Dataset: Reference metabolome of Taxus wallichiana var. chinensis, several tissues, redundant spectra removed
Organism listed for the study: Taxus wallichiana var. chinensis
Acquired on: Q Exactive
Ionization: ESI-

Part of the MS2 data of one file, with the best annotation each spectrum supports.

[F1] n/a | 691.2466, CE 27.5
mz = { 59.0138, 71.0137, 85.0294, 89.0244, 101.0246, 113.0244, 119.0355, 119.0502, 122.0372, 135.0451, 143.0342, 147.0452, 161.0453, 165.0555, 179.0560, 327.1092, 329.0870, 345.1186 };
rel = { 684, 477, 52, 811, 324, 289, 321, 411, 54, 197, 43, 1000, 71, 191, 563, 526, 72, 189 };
assignment = ["C2H3O2-", "C3H3O2-", "C4H5O2-", "C3H5O3-", "C4H5O3-", "C5H5O3-", "C4H7O4-", "C8H7O-", "", "C8H7O2-", "C6H7O4-", "C9H7O2-", "C6H9O5-", "C9H9O3-", "C6H11O6-", "C15H19O8-", "", "C15H21O9-"]
Result: The ion is C30H43O18-. Estimated probability 0.99.

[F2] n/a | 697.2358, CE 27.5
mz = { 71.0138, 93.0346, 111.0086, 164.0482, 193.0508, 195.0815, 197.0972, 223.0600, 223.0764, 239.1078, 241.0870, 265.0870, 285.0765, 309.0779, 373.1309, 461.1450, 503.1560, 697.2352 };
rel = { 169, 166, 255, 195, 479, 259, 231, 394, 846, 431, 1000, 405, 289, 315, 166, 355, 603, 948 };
assignment = ["C3H3O2-", "C6H5O-", "C5H3O3-", "C9H8O3-•", "C10H9O4-", "C14H11O-", "C14H13O-", "", "C15H11O2-", "C16H15O2-", "C15H13O3-", "C17H13O3-", "C16H13O5-", "C18H13O5-", "", "C23H25O10-", "C25H27O11-", "C32H41O17- precursor"]
Result: C32H41O17-; most likely C32H42O17 as [M-H]-. No structure assigned. Estimated probability 0.77.

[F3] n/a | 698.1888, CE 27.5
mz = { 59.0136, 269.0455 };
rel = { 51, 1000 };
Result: No annotation.

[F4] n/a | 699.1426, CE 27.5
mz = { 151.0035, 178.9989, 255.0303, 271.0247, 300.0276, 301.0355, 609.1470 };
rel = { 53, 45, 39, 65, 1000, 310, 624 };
assignment = ["", "", "", "", "C15H8O7-•", "C15H9O7-", "C27H29O16- (C2H2O4 lost)"]
Result: C29H31O20-; most likely C28H30O18 as [M+HCOO]-. No structure assigned. Class: Flavonoids. Estimated probability 0.91.

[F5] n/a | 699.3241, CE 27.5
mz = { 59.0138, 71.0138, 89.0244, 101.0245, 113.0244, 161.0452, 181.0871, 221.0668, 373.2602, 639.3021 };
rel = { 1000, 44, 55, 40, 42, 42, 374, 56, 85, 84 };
assignment = ["C2H3O2-", "C3H3O2-", "C3H5O3-", "C4H5O3-", "C5H5O3-", "C6H9O5-", "C10H13O3-", "C8H13O7-", "C20H37O6-", "C32H47O13- (C2H4O2 lost)"]
Result: Best ion formula, uncertain: C34H51O15-. Estimated probability 0.61.

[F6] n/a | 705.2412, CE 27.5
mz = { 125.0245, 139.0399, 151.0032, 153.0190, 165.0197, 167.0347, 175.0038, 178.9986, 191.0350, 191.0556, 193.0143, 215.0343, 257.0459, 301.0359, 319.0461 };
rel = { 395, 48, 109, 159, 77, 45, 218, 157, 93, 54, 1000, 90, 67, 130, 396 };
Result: Unknown.

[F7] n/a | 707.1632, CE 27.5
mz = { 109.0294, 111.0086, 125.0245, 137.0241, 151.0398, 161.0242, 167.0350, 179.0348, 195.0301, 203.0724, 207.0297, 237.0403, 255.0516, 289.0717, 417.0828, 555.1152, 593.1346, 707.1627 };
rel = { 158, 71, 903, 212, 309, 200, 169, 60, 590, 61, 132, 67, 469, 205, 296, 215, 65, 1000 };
assignment = ["C6H5O2-", "C5H3O3-", "C6H5O3-", "C7H5O3-", "C8H7O3-", "C9H5O3-", "C8H7O4-", "C9H7O4-", "C9H7O5-", "C12H11O3-", "C10H7O5-", "C11H9O6-", "C11H11O7-", "C15H13O6-", "C20H17O10-", "C27H23O13-", "", "C35H31O16- precursor"]
Result: The ion is C35H31O16-. Class: Flavonoids. Estimated probability 0.99.

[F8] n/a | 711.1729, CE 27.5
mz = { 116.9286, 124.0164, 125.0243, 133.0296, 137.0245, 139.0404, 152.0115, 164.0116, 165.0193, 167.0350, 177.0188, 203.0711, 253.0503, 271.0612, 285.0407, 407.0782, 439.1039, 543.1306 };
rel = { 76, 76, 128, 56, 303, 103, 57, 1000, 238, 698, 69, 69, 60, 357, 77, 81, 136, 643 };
assignment = ["", "", "C6H5O3-", "C8H5O2-", "C7H5O3-", "C7H7O3-", "", "", "C8H5O4-", "C8H7O4-", "C9H5O4-", "C12H11O3-", "C15H9O4-", "C15H11O5-", "C15H9O6-", "C22H15O8-", "C23H19O9-", "C30H23O10-"]
Result: The ion is C38H31O14-. Estimated probability 0.97.

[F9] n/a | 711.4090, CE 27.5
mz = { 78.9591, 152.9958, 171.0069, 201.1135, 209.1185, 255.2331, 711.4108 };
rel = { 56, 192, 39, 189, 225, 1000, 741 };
assignment = ["O3P-", "C3H6O5P-", "", "C10H17O4-", "C12H17O3-", "C16H31O2-", "C34H64O13P- precursor"]
Result: Formula only (level 4): C34H65O13P, [M-H]-.

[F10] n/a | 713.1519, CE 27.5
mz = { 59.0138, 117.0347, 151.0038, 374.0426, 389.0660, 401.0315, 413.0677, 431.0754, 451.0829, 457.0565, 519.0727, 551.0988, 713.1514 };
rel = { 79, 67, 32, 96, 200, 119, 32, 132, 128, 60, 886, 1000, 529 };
assignment = ["C2H3O2-", "C8H5O-", "", "", "C22H13O7-", "", "", "", "C27H15O7-", "C25H13O9-", "", "C31H19O10-", "C37H29O15- precursor"]
Result: C37H29O15-; most likely C37H30O15 as [M-H]-. No structure assigned. Class: Flavonoids. Estimated probability 0.98.

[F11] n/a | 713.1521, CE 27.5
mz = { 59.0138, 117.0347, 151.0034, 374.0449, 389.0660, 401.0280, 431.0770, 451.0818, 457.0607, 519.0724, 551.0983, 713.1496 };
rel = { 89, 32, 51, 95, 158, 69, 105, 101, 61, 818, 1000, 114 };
assignment = ["C2H3O2-", "", "", "", "C22H13O7-", "", "C24H15O8-", "C27H15O7-", "", "", "C31H19O10-", "C37H29O15- precursor"]
Result: C37H29O15-; most likely C37H30O15 as [M-H]-. No structure assigned. Class: Flavonoids. Estimated probability 0.99.

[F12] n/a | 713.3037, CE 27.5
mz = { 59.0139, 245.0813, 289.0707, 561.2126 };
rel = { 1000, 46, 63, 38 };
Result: No confident match or formula.

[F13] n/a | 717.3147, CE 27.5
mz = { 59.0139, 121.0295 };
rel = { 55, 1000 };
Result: Unknown.

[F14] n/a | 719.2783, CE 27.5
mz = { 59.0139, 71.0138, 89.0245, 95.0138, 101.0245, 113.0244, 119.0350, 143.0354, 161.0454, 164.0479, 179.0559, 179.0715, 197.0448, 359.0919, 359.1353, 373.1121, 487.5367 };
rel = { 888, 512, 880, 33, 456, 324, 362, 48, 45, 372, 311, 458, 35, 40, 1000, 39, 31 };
assignment = ["C2H3O2-", "C3H3O2-", "C3H5O3-", "", "C4H5O3-", "C5H5O3-", "C4H7O4-", "C6H7O4-", "C6H9O5-", "C9H8O3-•", "C6H11O6-", "C10H11O3-", "", "C22H15O5-", "C16H23O9-", "", ""]
Result: The ion is C32H47O18-. Estimated probability 0.97.

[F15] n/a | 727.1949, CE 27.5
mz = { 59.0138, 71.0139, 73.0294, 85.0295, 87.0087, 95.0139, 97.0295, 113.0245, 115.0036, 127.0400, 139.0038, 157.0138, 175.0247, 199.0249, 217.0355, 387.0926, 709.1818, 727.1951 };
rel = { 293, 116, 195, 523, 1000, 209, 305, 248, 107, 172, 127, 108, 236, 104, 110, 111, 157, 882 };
assignment = ["C2H3O2-", "C3H3O2-", "C3H5O2-", "C4H5O2-", "C3H3O3-", "C5H3O2-", "C5H5O2-", "C5H5O3-", "C4H3O4-", "C6H7O3-", "", "C6H5O5-", "C6H7O6-", "C8H7O6-", "C8H9O7-", "C16H19O11-", "C28H37O21- (H2O lost)", "C28H39O22- precursor"]
Result: C28H39O22-; most likely C28H40O22 as [M-H]-. No structure assigned. Estimated probability 0.75.

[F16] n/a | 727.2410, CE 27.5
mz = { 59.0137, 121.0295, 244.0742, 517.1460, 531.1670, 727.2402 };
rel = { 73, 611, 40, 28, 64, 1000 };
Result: Not annotated.

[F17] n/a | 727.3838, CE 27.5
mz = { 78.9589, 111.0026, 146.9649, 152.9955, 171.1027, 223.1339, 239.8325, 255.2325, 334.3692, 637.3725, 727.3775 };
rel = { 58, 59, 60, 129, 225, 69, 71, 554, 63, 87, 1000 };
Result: No confident match or formula.

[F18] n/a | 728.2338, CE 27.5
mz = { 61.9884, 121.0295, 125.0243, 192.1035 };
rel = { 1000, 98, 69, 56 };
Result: Not annotated.

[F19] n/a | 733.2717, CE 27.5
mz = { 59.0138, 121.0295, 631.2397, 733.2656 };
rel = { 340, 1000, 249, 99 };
assignment = ["C2H3O2-", "C7H5O2-", "C32H39O13-", "C36H45O16- precursor"]
Result: C36H45O16-; most likely C36H46O16 as [M-H]-. No structure assigned. Estimated probability 0.89.

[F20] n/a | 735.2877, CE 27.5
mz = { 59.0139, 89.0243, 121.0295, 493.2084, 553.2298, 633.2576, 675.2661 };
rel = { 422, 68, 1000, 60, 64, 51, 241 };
assignment = ["C2H3O2-", "C3H5O3-", "C7H5O2-", "C25H33O10-", "C27H37O12-", "C32H41O13-", "C34H43O14- (C2H4O2 lost)"]
Result: The ion is C36H47O16-. Class: Prenol lipids. Estimated probability 0.98.

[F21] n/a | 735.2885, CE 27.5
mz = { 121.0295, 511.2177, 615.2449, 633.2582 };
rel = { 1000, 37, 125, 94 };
assignment = ["C7H5O2-", "", "C32H39O12-", ""]
Result: The ion is C36H47O16-. Class: Prenol lipids. Estimated probability 0.98.

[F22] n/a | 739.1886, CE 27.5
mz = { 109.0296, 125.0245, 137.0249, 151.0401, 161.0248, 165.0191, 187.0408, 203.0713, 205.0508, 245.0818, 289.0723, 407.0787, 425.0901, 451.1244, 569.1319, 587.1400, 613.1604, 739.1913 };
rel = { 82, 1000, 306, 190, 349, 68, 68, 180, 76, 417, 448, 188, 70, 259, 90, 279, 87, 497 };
assignment = ["C6H5O2-", "C6H5O3-", "C7H5O3-", "C8H7O3-", "C9H5O3-", "C8H5O4-", "C11H7O3-", "C12H11O3-", "C11H9O4-", "C14H13O4-", "C15H13O6-", "C22H15O8-", "", "C21H23O11-", "C28H25O13-", "C28H27O14-", "", "C36H35O17- precursor"]
Result: C36H35O17-; most likely C36H36O17 as [M-H]-. No structure assigned. Class: Flavonoids. Estimated probability 0.97.

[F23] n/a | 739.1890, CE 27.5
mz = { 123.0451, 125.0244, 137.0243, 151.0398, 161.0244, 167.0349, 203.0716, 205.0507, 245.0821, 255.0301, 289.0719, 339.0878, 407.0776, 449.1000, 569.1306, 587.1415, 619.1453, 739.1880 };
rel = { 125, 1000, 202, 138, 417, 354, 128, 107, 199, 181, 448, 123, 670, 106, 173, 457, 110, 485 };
assignment = ["C7H7O2-", "C6H5O3-", "C7H5O3-", "C8H7O3-", "C9H5O3-", "C8H7O4-", "C12H11O3-", "C11H9O4-", "C14H13O4-", "", "C15H13O6-", "C19H15O6-", "C22H15O8-", "", "C28H25O13-", "C28H27O14-", "C32H27O13-", "C36H35O17- precursor"]
Result: C36H35O17-; most likely C36H36O17 as [M-H]-. No structure assigned. Class: Flavonoids. Estimated probability 0.97.

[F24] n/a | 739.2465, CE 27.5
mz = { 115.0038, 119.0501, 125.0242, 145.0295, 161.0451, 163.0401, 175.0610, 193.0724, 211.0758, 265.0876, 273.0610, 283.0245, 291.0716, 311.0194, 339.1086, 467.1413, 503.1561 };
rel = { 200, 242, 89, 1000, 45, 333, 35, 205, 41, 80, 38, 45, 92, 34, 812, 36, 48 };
assignment = ["C4H3O4-", "C8H7O-", "C6H5O3-", "C9H5O2-", "C6H9O5-", "C9H7O3-", "", "C7H13O6-", "C14H11O2-", "C17H13O3-", "", "", "C11H15O9-", "", "C16H19O8-", "", "C25H27O11-"]
Result: Best ion formula, uncertain: C34H43O18-. Estimated probability 0.64.

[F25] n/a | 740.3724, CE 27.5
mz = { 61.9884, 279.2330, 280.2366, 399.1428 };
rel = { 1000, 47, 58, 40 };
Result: Not annotated.

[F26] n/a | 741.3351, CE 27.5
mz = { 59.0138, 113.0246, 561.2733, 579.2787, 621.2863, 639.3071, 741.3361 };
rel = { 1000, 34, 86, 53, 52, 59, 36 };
assignment = ["C2H3O2-", "", "", "", "", "", "C36H53O16- precursor"]
Result: The ion is C36H53O16-. Estimated probability 0.93.

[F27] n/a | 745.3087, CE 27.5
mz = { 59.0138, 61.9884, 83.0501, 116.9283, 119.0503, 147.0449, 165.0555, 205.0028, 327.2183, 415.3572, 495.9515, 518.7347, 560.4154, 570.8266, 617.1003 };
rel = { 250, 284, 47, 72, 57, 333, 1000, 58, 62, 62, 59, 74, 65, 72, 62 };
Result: No annotation.

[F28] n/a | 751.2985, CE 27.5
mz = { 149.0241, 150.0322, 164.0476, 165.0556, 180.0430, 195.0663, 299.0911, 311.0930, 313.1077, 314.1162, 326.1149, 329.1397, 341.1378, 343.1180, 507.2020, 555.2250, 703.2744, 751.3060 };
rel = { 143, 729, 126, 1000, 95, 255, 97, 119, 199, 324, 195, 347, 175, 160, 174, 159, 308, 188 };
assignment = ["C8H5O3-", "C8H6O3-•", "C9H8O3-•", "C9H9O3-", "", "C10H11O4-", "", "C18H15O5-", "C18H17O5-", "C18H18O5-•", "", "C19H21O5-", "", "C19H19O6-", "C29H31O8-", "C30H35O10-", "", "C40H47O14- precursor"]
Result: C40H47O14-; most likely C40H48O14 as [M-H]-. No structure assigned. Estimated probability 0.97.
Candidates for C40H48O14 [M-H]-, with the chance of each: COc1cc(C(O)C(CO)Oc2ccc(C(O)C(CO)Oc3ccc(C4Oc5c(OC)cc(CCCO)cc5C4CO)cc3OC)cc2OC)ccc1O (in silico) 19%; something else 81%

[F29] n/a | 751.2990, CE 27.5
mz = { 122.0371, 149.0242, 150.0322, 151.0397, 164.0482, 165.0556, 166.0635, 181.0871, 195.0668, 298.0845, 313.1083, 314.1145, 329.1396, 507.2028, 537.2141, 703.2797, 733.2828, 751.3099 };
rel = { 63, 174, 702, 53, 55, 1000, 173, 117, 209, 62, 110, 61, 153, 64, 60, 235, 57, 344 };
assignment = ["", "C8H5O3-", "C8H6O3-•", "C8H7O3-", "", "C9H9O3-", "C9H10O3-•", "C10H13O3-", "C10H11O4-", "", "C18H17O5-", "", "C19H21O5-", "C29H31O8-", "C30H33O9-", "", "", ""]
Result: C40H47O14-; most likely C40H48O14 as [M-H]-. No structure assigned. Estimated probability 0.93.
Candidates for C40H48O14 [M-H]-, with the chance of each: COc1cc(C(O)C(CO)Oc2ccc(C(O)C(CO)Oc3ccc(C4Oc5c(OC)cc(CCCO)cc5C4CO)cc3OC)cc2OC)ccc1O (in silico) 19%; something else 81%
